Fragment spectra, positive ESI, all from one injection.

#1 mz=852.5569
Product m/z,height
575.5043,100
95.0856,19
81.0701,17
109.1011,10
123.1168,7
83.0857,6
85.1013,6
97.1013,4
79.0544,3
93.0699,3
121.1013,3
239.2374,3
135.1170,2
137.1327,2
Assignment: Fragments are those of a phosphatidylinositol. Mass fits PI 34:2, C43H79O13P, as [M+NH4]+. Observed at 5.4 min.
Peaks:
81.0701: C6H9+
83.0857: C6H11+
85.1013: C6H13+
95.0856: C7H11+
109.1011: C8H13+
123.1168: C9H15+
575.5043: C37H67O4+

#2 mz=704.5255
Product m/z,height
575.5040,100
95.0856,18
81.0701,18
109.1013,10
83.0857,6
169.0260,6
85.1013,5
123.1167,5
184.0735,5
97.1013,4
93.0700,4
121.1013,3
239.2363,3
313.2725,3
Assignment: Ion formula C38H75NO8P+; adduct and structure open. Class: Glycerophospholipids. Observed at 5.5 min.
Peaks:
81.0701: C6H9+
83.0857: C6H11+
85.1013: C6H13+
93.0700: C7H9+
95.0856: C7H11+
97.1013: C7H13+
109.1013: C8H13+
123.1167: C9H15+
169.0260: C4H10O5P+
184.0735: C5H15NO4P+
575.5040: C37H67O4+ loss of CH8NO4P

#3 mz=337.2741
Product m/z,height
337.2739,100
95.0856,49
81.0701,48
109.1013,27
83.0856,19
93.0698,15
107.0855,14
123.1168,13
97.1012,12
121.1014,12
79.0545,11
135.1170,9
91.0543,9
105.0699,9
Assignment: Ion formula C21H37O3+; adduct and structure open. Observed at 5.5 min.
Peaks:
79.0545: C6H7+
81.0701: C6H9+
83.0856: C6H11+
91.0543: C7H7+
93.0698: C7H9+
95.0856: C7H11+
97.1012: C7H13+
105.0699: C8H9+
107.0855: C8H11+
109.1013: C8H13+
121.1014: C9H13+
123.1168: C9H15+
135.1170: C10H15+
337.2739: precursor

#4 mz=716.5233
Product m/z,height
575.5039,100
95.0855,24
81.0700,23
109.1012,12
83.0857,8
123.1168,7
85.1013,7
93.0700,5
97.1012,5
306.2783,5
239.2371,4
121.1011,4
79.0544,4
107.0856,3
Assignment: PE 34:2, C39H74NO8P, [M+H]+; phosphatidylethanolamine by its class-specific fragments. Observed at 5.5 min.
Peaks:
81.0700: C6H9+
83.0857: C6H11+
85.1013: C6H13+
93.0700: C7H9+
95.0855: C7H11+
97.1012: C7H13+
109.1012: C8H13+
123.1168: C9H15+
306.2783: C20H36NO+
575.5039: C37H67O4+ loss of C2H8NO4P

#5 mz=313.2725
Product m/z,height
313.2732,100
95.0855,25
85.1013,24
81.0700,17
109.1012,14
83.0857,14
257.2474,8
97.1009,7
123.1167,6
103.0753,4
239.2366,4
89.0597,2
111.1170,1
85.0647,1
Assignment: Ion formula C19H37O3+; adduct and structure open. Class: Glycerolipids. Observed at 5.5 min.
Peaks:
81.0700: C6H9+
83.0857: C6H11+
85.0647: C5H9O+
85.1013: C6H13+
95.0855: C7H11+
97.1009: C7H13+
103.0753: C5H11O2+
109.1012: C8H13+
111.1170: C8H15+
123.1167: C9H15+ loss of C10H22O3
239.2366: C16H31O+ loss of C3H6O2
257.2474: C16H33O2+ loss of C3H4O
313.2732: precursor

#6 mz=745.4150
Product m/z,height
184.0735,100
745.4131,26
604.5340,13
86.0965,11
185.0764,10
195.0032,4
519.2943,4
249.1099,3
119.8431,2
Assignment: No annotation. Observed at 5.4 min.

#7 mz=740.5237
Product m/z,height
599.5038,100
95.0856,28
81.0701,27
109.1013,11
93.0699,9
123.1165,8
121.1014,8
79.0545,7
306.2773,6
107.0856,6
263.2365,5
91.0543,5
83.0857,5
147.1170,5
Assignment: Lipid: PE 36:4 (C41H74NO8P, [M+H]+). Observed at 5.5 min.
Peaks:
79.0545: C6H7+
81.0701: C6H9+
83.0857: C6H11+
91.0543: C7H7+
93.0699: C7H9+
95.0856: C7H11+
107.0856: C8H11+
109.1013: C8H13+
121.1014: C9H13+
123.1165: C9H15+
147.1170: C11H15+
263.2365: C18H31O+
599.5038: C39H67O4+ loss of C2H8NO4P

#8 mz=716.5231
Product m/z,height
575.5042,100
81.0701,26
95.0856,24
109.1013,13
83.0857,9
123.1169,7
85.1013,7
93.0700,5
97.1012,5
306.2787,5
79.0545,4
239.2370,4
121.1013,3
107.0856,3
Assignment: [M+H]+ of PE 34:2, C39H74NO8P (rule-based lipid annotation). Observed at 5.4 min.
Peaks:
79.0545: C6H7+
81.0701: C6H9+
83.0857: C6H11+
85.1013: C6H13+
93.0700: C7H9+
95.0856: C7H11+
97.1012: C7H13+
109.1013: C8H13+
123.1169: C9H15+
306.2787: C20H36NO+
575.5042: C37H67O4+ loss of C2H8NO4P

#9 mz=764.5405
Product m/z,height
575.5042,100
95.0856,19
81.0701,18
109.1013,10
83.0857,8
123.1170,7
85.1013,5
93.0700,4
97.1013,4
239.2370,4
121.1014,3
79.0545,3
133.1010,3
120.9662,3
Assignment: Level 3: PG 34:2 | C40H75O10P | [M+NH4]+. Sum composition; the individual chains are not resolved. Observed at 5.5 min.
Peaks:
81.0701: C6H9+
83.0857: C6H11+
85.1013: C6H13+
93.0700: C7H9+
95.0856: C7H11+
97.1013: C7H13+
109.1013: C8H13+
123.1170: C9H15+
239.2370: C16H31O+
575.5042: C37H67O4+ loss of C3H12NO6P

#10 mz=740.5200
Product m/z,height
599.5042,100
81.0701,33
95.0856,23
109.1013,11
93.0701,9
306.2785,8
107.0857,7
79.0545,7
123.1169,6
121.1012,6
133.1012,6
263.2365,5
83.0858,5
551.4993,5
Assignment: Level 3: PE 36:4 | C41H74NO8P | [M+H]+. Observed at 5.4 min.
Peaks:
79.0545: C6H7+
81.0701: C6H9+
83.0858: C6H11+
93.0701: C7H9+
95.0856: C7H11+
107.0857: C8H11+
109.1013: C8H13+
121.1012: C9H13+
123.1169: C9H15+
133.1012: C10H13+
263.2365: C18H31O+
306.2785: C20H36NO+
599.5042: C39H67O4+ loss of C2H8NO4P

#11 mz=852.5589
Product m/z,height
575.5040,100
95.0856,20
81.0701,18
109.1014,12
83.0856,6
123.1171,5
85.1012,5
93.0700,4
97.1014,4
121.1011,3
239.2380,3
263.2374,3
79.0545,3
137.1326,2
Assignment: phosphatidylinositol; PI 34:2; C43H79O13P; [M+NH4]+. Observed at 5.4 min.
Peaks:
81.0701: C6H9+
83.0856: C6H11+
85.1012: C6H13+
95.0856: C7H11+
109.1014: C8H13+
123.1171: C9H15+
575.5040: C37H67O4+

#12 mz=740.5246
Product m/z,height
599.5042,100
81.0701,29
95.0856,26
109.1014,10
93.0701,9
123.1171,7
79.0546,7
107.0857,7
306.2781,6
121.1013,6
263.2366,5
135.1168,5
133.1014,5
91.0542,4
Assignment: Fragments are those of a phosphatidylethanolamine. Mass fits PE 36:4, C41H74NO8P, as [M+H]+. Observed at 5.4 min.
Peaks:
79.0546: C6H7+
81.0701: C6H9+
91.0542: C7H7+
93.0701: C7H9+
95.0856: C7H11+
107.0857: C8H11+
109.1014: C8H13+
121.1013: C9H13+
123.1171: C9H15+
133.1014: C10H13+
135.1168: C10H15+
263.2366: C18H31O+
306.2781: C20H36NO+
599.5042: C39H67O4+ loss of C2H8NO4P

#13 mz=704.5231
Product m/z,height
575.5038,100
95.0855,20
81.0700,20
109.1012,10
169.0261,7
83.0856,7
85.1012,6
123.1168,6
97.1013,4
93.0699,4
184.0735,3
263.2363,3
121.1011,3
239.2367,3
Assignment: Ion formula C38H75NO8P+; adduct and structure open. Class: Glycerophospholipids. Observed at 5.5 min.
Peaks:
81.0700: C6H9+
83.0856: C6H11+
85.1012: C6H13+
95.0855: C7H11+
97.1013: C7H13+
109.1012: C8H13+
123.1168: C9H15+
169.0261: C4H10O5P+
575.5038: C37H67O4+ loss of CH8NO4P

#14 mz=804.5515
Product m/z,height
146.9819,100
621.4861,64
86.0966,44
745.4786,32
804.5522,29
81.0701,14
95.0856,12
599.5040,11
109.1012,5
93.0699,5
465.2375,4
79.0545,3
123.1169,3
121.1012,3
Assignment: Ion formula C44H80NNaO8P+; adduct and structure open. Class: Glycerophospholipids. Observed at 5.4 min.
Peaks:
81.0701: C6H9+
86.0966: C5H12N+
93.0699: C7H9+
95.0856: C7H11+
109.1012: C8H13+
146.9819: C2H5NaO4P+
465.2375: C23H39NaO6P+
745.4786: C41H71NaO8P+ loss of C3H9N
804.5522: precursor

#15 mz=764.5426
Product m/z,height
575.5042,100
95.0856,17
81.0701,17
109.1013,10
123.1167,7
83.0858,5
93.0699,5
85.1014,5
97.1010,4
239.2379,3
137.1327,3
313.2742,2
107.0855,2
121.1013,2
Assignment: Lipid: PG 34:2 (C40H75O10P, [M+NH4]+). Observed at 5.5 min.
Peaks:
81.0701: C6H9+
83.0858: C6H11+
85.1014: C6H13+
93.0699: C7H9+
95.0856: C7H11+
109.1013: C8H13+
123.1167: C9H15+
575.5042: C37H67O4+ loss of C3H12NO6P

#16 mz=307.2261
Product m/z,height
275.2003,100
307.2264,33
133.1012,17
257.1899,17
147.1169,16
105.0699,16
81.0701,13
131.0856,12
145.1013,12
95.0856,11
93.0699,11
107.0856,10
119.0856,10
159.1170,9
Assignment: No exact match. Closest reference: 8-[3-oxo-2-[(E)-pent-2-enyl]cyclopenten-1-yl]octanoic acid, CCC=CCC1=C(CCCCCCCC(=O)O)CCC1=O ([M+H]+ 293.2111), shifted by +14.0157 (+CH2). Likely C19H30O3, observed as [M+H]+. Suggests one more CH2 (methylated form or homolog). Treat the relationship as a lead only. Observed at 5.4 min.
Peaks:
81.0701: C6H9+
93.0699: C7H9+
95.0856: C7H11+
105.0699: C8H9+
107.0856: C8H11+
119.0856: C9H11+ loss of C10H20O3
131.0856: C10H11+ loss of C9H20O3
133.1012: C10H13+ loss of C9H18O3
145.1013: C11H13+ loss of C8H18O3
147.1169: C11H15+ loss of C8H16O3
159.1170: C12H15+ loss of C7H16O3
257.1899: C18H25O+ loss of CH6O2
275.2003: C18H27O2+ loss of CH4O
307.2264: precursor

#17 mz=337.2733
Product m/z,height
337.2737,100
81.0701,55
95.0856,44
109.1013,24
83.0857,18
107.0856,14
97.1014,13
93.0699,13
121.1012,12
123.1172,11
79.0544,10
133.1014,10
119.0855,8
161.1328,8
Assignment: Ion formula C21H37O3+; adduct and structure open. Observed at 5.4 min.
Peaks:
79.0544: C6H7+
81.0701: C6H9+
83.0857: C6H11+
93.0699: C7H9+
95.0856: C7H11+
97.1014: C7H13+
107.0856: C8H11+
109.1013: C8H13+
119.0855: C9H11+
121.1012: C9H13+
123.1172: C9H15+
133.1014: C10H13+
161.1328: C12H17+ loss of C9H20O3
337.2737: precursor

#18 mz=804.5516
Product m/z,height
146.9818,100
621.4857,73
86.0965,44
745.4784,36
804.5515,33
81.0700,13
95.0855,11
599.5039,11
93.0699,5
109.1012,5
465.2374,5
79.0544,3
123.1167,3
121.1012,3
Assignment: Ion formula C44H80NNaO8P+; adduct and structure open. Class: Glycerophospholipids. Observed at 5.5 min.
Peaks:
81.0700: C6H9+
86.0965: C5H12N+
93.0699: C7H9+
95.0855: C7H11+
109.1012: C8H13+
146.9818: C2H5NaO4P+
465.2374: C23H39NaO6P+
745.4784: C41H71NaO8P+ loss of C3H9N
804.5515: precursor

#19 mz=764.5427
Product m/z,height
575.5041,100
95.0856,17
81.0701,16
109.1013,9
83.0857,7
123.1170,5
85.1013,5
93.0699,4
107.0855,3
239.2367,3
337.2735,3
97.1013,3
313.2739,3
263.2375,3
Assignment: Lipid: PG 34:2 (C40H75O10P, [M+NH4]+). Only the total of carbons and double bonds is known. Observed at 5.3 min.
Peaks:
81.0701: C6H9+
83.0857: C6H11+
85.1013: C6H13+
93.0699: C7H9+
95.0856: C7H11+
109.1013: C8H13+
123.1170: C9H15+
575.5041: C37H67O4+ loss of C3H12NO6P

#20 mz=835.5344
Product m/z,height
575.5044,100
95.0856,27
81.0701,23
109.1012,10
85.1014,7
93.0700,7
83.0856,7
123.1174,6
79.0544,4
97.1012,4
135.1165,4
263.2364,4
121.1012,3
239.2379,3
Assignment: Likely formula C43H79O13P ([M+H]+, ion C43H80O13P+). Class: Glycerophospholipids. Observed at 5.3 min.
Peaks:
79.0544: C6H7+
81.0701: C6H9+
83.0856: C6H11+
85.1014: C6H13+
93.0700: C7H9+
95.0856: C7H11+
97.1012: C7H13+
109.1012: C8H13+
123.1174: C9H15+
575.5044: C37H67O4+

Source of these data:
Organism or sample type: Zea mays, Bacillus subtilis
Mass spectrometer: Q-Exactive
Preparation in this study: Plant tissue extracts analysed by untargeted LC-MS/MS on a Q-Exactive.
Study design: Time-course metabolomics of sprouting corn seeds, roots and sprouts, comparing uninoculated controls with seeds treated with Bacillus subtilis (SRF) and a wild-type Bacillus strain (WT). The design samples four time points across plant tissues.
Time: time point T3
Material: sprout
Project: Corn Time Laps II
MassIVE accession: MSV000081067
